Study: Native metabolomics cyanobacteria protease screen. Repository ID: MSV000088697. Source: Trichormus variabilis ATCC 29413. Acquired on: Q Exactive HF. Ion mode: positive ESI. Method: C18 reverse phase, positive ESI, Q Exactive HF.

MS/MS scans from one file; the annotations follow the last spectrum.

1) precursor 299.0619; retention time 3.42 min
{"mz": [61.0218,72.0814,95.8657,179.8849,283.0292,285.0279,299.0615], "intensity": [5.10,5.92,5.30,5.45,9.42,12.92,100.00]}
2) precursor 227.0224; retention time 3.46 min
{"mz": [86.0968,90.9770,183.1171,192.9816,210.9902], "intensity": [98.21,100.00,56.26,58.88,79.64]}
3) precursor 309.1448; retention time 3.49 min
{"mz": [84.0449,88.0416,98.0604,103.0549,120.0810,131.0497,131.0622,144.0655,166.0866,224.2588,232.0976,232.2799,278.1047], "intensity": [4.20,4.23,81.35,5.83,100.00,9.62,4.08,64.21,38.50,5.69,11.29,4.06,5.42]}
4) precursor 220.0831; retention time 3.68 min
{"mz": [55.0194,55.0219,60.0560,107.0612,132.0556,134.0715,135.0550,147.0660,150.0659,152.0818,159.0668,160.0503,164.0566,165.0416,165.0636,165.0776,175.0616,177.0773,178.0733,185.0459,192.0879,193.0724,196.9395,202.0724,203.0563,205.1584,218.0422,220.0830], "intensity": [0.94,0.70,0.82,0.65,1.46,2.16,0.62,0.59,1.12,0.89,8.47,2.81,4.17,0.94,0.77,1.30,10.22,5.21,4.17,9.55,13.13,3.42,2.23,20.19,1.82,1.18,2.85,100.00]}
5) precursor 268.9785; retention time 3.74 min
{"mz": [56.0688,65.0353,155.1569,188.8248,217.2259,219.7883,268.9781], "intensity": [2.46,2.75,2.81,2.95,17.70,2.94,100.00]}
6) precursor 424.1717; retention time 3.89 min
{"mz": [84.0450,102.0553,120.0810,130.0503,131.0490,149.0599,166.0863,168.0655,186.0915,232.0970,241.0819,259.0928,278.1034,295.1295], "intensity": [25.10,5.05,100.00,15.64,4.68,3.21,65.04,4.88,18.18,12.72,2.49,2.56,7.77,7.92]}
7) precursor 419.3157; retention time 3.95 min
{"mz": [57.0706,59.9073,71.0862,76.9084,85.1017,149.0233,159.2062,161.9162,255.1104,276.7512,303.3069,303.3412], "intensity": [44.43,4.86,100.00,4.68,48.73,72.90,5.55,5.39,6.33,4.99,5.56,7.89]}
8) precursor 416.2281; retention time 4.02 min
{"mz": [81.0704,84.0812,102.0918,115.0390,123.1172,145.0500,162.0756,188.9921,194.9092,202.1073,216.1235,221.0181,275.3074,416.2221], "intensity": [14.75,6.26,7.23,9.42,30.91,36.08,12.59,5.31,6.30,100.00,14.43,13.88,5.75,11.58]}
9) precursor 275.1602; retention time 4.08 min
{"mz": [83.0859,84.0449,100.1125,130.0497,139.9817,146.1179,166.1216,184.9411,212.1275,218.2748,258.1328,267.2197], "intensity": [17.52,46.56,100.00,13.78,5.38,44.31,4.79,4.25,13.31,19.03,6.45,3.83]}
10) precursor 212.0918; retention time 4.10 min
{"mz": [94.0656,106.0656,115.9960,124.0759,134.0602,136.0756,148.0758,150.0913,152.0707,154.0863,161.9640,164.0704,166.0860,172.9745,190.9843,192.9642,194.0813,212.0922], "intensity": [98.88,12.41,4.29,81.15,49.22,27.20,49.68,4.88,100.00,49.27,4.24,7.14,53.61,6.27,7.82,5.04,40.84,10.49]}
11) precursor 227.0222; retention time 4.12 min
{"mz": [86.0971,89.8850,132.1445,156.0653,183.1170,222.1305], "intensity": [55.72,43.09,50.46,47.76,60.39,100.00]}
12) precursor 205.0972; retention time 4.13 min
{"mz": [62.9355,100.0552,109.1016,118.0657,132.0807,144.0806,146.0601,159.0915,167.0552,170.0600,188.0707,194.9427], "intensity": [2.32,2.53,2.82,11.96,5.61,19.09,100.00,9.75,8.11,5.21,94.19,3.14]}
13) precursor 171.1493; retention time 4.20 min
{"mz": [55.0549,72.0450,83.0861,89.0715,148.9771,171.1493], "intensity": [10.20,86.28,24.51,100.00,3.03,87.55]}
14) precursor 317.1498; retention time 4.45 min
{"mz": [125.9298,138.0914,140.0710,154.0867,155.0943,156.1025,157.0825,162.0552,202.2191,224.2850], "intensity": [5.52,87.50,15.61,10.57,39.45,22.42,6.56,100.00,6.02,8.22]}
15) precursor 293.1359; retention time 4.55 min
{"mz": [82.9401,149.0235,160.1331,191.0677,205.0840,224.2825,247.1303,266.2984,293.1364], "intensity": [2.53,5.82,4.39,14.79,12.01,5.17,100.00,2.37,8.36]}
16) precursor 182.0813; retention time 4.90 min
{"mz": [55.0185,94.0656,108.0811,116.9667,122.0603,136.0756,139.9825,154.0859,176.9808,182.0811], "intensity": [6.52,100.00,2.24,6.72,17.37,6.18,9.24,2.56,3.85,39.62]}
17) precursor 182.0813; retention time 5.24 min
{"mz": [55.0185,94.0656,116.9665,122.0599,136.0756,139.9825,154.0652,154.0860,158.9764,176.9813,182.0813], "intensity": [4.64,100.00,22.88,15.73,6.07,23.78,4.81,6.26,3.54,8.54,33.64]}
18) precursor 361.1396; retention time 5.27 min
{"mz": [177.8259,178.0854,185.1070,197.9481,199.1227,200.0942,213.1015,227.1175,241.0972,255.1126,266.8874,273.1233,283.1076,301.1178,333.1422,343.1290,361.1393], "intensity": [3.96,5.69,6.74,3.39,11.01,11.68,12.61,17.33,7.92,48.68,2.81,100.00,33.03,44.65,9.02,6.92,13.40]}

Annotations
1 (299.0619): No confident match or formula.
2 (227.0224): No annotation.
3 (309.1448): C15H21N2O5+; most likely C15H20N2O5 as [M+H]+. No structure assigned. Likely class: Carboxylic acids and derivatives.
Fragment ions: 84.0449 = C4H6NO+; 98.0604 = C5H8NO+; 103.0549 = C8H7+; 120.0810 = C8H10N+ (C7H11NO5 lost); 131.0497 = C9H7O+ (C6H14N2O4 lost); 144.0655 = C6H10NO3+ (C9H11NO2 lost); 166.0866 = C9H12NO2+ (C6H9NO3 lost); 232.0976 = C13H14NO3+ (C2H7NO2 lost)
Candidates for C15H20N2O5 [M+H]+, with the chance of each: CNC(CCC(=O)NC(Cc1ccccc1)C(=O)O)C(=O)O (in silico), p=20%; something else, p=80%
4 (220.0831): [M+H]+ of C9H9N5O2; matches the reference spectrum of C(=O)(CC)c1cnc2[nH]c(N)nc(=O)c2n1.
Fragment ions: 107.0612 = C6H7N2+ (C3H3N3O2 lost); 132.0556 = C7H6N3+ (C2H4N2O2 lost); 134.0715 = C7H8N3+ (C2H2N2O2 lost); 135.0550 = C7H7N2O+ (C2H3N3O lost); 147.0660 = C7H7N4+ (C2H3NO2 lost); 150.0659 = C7H8N3O+ (C2H2N2O lost); 152.0818 = C7H10N3O+ (C2N2O lost); 159.0668 = C8H7N4+ (CH3NO2 lost); 160.0503 = C8H6N3O+ (CH4N2O lost); 164.0566 = C6H6N5O+ from *c1cnc2[nH]c(N)nc(=O)c2n1; 165.0416 = C6H5N4O2+ (C3H5N lost); 165.0776 = C7H9N4O+ (C2HNO lost); 175.0616 = C8H7N4O+ (CH3NO lost); 177.0773 = C8H9N4O+ (HNCO lost); 178.0733 = C7H8N5O+ (C2H2O lost); 185.0459 = C9H5N4O+ (H2O + NH3 lost); 192.0879 = C8H10N5O+ (CO lost); 193.0724 = C8H9N4O2+ (HCN lost); 202.0724 = C9H8N5O+ (H2O lost); 203.0563 = C9H7N4O2+ (NH3 lost); 220.0830 = C9H10N5O2+ (precursor)
5 (268.9785): Unassigned.
6 (424.1717): C19H26N3O8+; most likely C19H25N3O8 as [M+H]+. No structure assigned.
Fragment ions: 84.0450 = C4H6NO+; 102.0553 = C4H8NO2+; 120.0810 = C8H10N+; 130.0503 = C5H8NO3+; 131.0490 = C9H7O+; 166.0863 = C9H12NO2+; 168.0655 = C8H10NO3+; 186.0915 = C12H12NO+; 232.0970 = C13H14NO3+ (C6H12N2O5 lost); 278.1034 = C14H16NO5+ (C5H10N2O3 lost); 295.1295 = C14H19N2O5+ (C5H7NO3 lost)
Candidates for C19H25N3O8 [M+H]+, with the chance of each: NC(CCC(=O)NC(CCC(=O)NC(Cc1ccccc1)C(=O)O)C(=O)O)C(=O)O (in silico), p=17%; NC(CCC(=O)NC(CCC(=O)O)C(=O)NC(Cc1ccccc1)C(=O)O)C(=O)O (in silico), p=3%; something else, p=80%
7 (419.3157): Formula C26H42O4 ([M+H]+), rings plus double bonds: 6. No structure assigned.
Fragment ions: 57.0706 = C4H9+; 71.0862 = C5H11+; 85.1017 = C6H13+; 149.0233 = C8H5O3+
8 (416.2281): C20H34NO8+; most likely C20H33NO8 as [M+H]+. No structure assigned.
Fragment ions: 81.0704 = C6H9+; 84.0812 = C5H10N+; 102.0918 = C5H12NO+; 115.0390 = C5H7O3+; 123.1172 = C9H15+; 145.0500 = C6H9O4+; 162.0756 = C6H12NO4+; 202.1073 = C9H16NO4+; 216.1235 = C10H18NO4+; 221.0181 = C6H7NO8+•
Candidates for C20H33NO8 [M+H]+, with the chance of each: COC(=O)CCC(=O)OC1CC(C)(C)N(CCOC(=O)CCC(=O)O)C(C)(C)C1 (in silico), p=21%; something else, p=79%
9 (275.1602): C12H23N2O5+; most likely C12H22N2O5 as [M+H]+. No structure assigned.
Fragment ions: 83.0859 = C6H11+ (C6H12N2O5 lost); 84.0449 = C4H6NO+ (C8H17NO4 lost); 100.1125 = C6H14N+ (C6H9NO5 lost); 130.0497 = C5H8NO3+ (C7H15NO2 lost); 146.1179 = C7H16NO2+ (C5H7NO3 lost)
Candidates for C12H22N2O5 [M+H]+, with the chance of each: CCCCCC(NC(=O)CCC(N)C(=O)O)C(=O)O (in silico), p=11%; something else, p=89%
10 (212.0918): C10H14NO4+; most likely C10H13NO4 as [M+H]+. No structure assigned.
Fragment ions: 94.0656 = C6H8N+ (C4H6O4 lost); 106.0656 = C7H8N+ (C3H6O4 lost); 124.0759 = C7H10NO+ (C3H4O3 lost); 134.0602 = C8H8NO+ (C2H6O3 lost); 136.0756 = C8H10NO+ (C2H4O3 lost); 148.0758 = C9H10NO+ (CH2O2 + H2O lost); 150.0913 = C9H12NO+ (CH2O3 lost); 152.0707 = C8H10NO2+ (C2H4O2 lost); 154.0863 = C8H12NO2+ (C2H2O2 lost); 164.0704 = C9H10NO2+ (CH4O2 lost); 166.0860 = C9H12NO2+ (CH2O2 lost); 194.0813 = C10H12NO3+ (H2O lost); 212.0922 = C10H14NO4+ (precursor)
Candidates for C10H13NO4 [M+H]+, with the chance of each: Cc1c(CCC(=O)O)c[nH]c1C(=O)CO (in silico), p=8%; 3-[4-(carboxymethyl)-5-methyl-1H-pyrrol-3-yl]propanoic acid, Cc1[nH]cc(CCC(=O)O)c1CC(=O)O, p=8%; 3-[4-(2-carboxyethyl)-1H-pyrrol-3-yl]propanoic acid, O=C(O)CCc1c[nH]cc1CCC(=O)O, p=7%; 3-[5-(2-carboxyethyl)-1H-pyrrol-2-yl]propanoic acid, O=C(O)CCc1ccc(CCC(=O)O)[nH]1, p=5%; something else, p=72%
11 (227.0222): No confident match or formula.
12 (205.0972): Level 2: Tryptophan | C11H12N2O2 | [M+H]+ | NC(Cc1c[nH]c2ccccc12)C(=O)O The spectrum does not separate it from O=C(O)CNCc1c[nH]c2ccccc12.
Fragment ions: 118.0657 = C8H8N+ (C3H5NO2 lost); 132.0807 = C9H10N+ (C2H3NO2 lost); 144.0806 = C10H10N+ (CH3NO2 lost); 146.0601 = C9H8NO+ (C2H5NO lost); 159.0915 = C10H11N2+ (CH2O2 lost); 170.0600 = C11H8NO+ (H2O + NH3 lost); 188.0707 = C11H10NO2+ (NH3 lost)
13 (171.1493): C9H19N2O+; most likely C9H18N2O as [M+H]+. No structure assigned.
Fragment ions: 55.0549 = C4H7+ (C5H12N2O lost); 72.0450 = C3H6NO+ (C6H13N lost); 83.0861 = C6H11+ (C3H8N2O lost); 89.0715 = C3H9N2O+ (C6H10 lost); 171.1493 = C9H19N2O+ (precursor)
Candidates for C9H18N2O [M+H]+, with the chance of each: 3-Cyclohexyl-1,1-dimethylurea, CN(C)C(=O)NC1CCCCC1, p=28%; something else, p=72%
14 (317.1498): The ion is C17H21N2O4+.
Fragment ions: 138.0914 = C8H12NO+ (C9H9NO3 lost); 140.0710 = C7H10NO2+ (C10H11NO2 lost); 154.0867 = C8H12NO2+ (C9H9NO2 lost); 156.1025 = C8H14NO2+ (C9H7NO2 lost); 162.0552 = C9H8NO2+ (C8H13NO2 lost)
15 (293.1359): The ion is C14H22NaO5+. This ion alone may not settle the call.
Fragment ions: 149.0235 = C8H5O3+ (C6H17NaO2 lost); 191.0677 = C9H12NaO3+ (C5H10O2 lost); 205.0840 = C10H14NaO3+ (C4H8O2 lost); 247.1303 = C13H20NaO3+ (CH2O2 lost); 293.1364 = C14H22NaO5+ (precursor)
16 (182.0813): C9H12NO3+; most likely C9H11NO3 as [M+H]+. No structure assigned.
Fragment ions: 55.0185 = C3H3O+ (C6H9NO2 lost); 94.0656 = C6H8N+ (C3H4O3 lost); 122.0603 = C7H8NO+ (C2H4O2 lost); 136.0756 = C8H10NO+ (CH2O2 lost); 182.0811 = C9H12NO3+ (precursor)
Candidates for C9H11NO3 [M+H]+, with the chance of each: 3-(5-formyl-4-methyl-1H-pyrrol-3-yl)propanoic acid, Cc1c(CCC(=O)O)c[nH]c1C=O, p=14%; 3-(2-formyl-4-methyl-1H-pyrrol-3-yl)propanoic acid, Cc1c[nH]c(C=O)c1CCC(=O)O, p=14%; something else, p=72%
17 (182.0813): C9H12NO3+; most likely C9H11NO3 as [M+H]+. No structure assigned.
Fragment ions: 55.0185 = C3H3O+ (C6H9NO2 lost); 94.0656 = C6H8N+ (C3H4O3 lost); 122.0599 = C7H8NO+ (C2H4O2 lost); 136.0756 = C8H10NO+ (CH2O2 lost); 154.0860 = C8H12NO2+ (CO lost); 182.0813 = C9H12NO3+ (precursor)
Candidates for C9H11NO3 [M+H]+, with the chance of each: 3-(5-formyl-4-methyl-1H-pyrrol-3-yl)propanoic acid, Cc1c(CCC(=O)O)c[nH]c1C=O, p=14%; 3-(2-formyl-4-methyl-1H-pyrrol-3-yl)propanoic acid, Cc1c[nH]c(C=O)c1CCC(=O)O, p=14%; something else, p=72%
18 (361.1396): C18H21N2O6+; most likely C18H20N2O6 as [M+H]+. No structure assigned.
Fragment ions: 185.1070 = C12H13N2+ (C6H8O6 lost); 199.1227 = C13H15N2+ (C5H6O6 lost); 200.0942 = C12H12N2O+•; 241.0972 = C14H13N2O2+ (C4H8O4 lost); 255.1126 = C15H15N2O2+ (C3H6O4 lost); 273.1233 = C15H17N2O3+ (C3H4O3 lost); 283.1076 = C16H15N2O3+ (C2H6O3 lost); 343.1290 = C18H19N2O5+ (H2O lost); 361.1393 = C18H21N2O6+ (precursor)
Candidates for C18H20N2O6 [M+H]+, with the chance of each: CC1=C(CCC(=O)O)C(=Cc2[nH]c(C=O)c(C)c2CCC(=O)O)NC1=O (in silico), p=9%; Cc1c(-c2[nH]c(C=O)c(CCC(=O)O)c2C)[nH]c(C=O)c1CCC(=O)O (in silico), p=3%; Cc1c(C=O)[nH]c(-c2[nH]c(C=O)c(C)c2CCC(=O)O)c1CCC(=O)O (in silico), p=3%; something else, p=85%
